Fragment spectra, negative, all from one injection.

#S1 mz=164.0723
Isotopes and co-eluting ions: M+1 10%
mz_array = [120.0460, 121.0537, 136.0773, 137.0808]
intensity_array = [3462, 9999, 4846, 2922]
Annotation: Likely formula C9H11NO2 ([M-H]-, ion C9H10NO2-). Estimated probability 0.99. It comes off at 5.5 min.
Peak assignments: 120.0460 = C7H6NO- (loss of C2H4O) | 121.0537 = C7H7NO-• | 136.0773 = C8H10NO- (loss of CO)

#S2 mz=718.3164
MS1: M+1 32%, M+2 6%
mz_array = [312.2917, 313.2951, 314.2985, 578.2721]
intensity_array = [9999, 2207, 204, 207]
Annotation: Formula only (level 4): C37H43F2N7O6, [M-H]-. It comes off at 10.9 min.

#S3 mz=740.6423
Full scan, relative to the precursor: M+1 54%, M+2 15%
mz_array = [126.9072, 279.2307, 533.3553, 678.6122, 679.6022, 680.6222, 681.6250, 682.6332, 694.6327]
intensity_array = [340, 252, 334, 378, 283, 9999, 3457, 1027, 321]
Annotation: [M+CH3COO]- of Cer 42:1;O4, C42H83NO5. Estimated probability 0.99. It comes off at 11.1 min.
Peak assignments: 680.6222 = C42H82NO5- (loss of C2H4O2) | 682.6332 = C42H84NO5- (loss of C2H2O2)

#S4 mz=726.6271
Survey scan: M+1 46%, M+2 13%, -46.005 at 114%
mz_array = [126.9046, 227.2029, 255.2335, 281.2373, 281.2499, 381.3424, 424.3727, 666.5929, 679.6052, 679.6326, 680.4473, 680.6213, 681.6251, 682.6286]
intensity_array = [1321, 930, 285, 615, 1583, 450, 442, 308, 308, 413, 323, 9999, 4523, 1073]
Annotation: Composition C43H84NO7-; not identified further. Likely class: Sphingolipids. Estimated probability 1.00. It comes off at 11.2 min.
Peak assignments: 281.2499 = C18H33O2- | 680.6213 = C42H82NO5- (loss of CH2O2)

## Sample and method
Sample origin: Asparagopsis taxiformis
MS platform: Bruker timsTOF
Study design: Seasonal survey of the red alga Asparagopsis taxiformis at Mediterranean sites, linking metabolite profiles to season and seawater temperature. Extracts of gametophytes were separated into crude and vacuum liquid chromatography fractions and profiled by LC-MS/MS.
Run details: material: gametophyte thalli; sampling year: 2023; time: Spring; month: 4; chromatography: Reversed phase; Phenomenex Kinetex C18 (50 x 2.1mm,1.7um)
Dataset: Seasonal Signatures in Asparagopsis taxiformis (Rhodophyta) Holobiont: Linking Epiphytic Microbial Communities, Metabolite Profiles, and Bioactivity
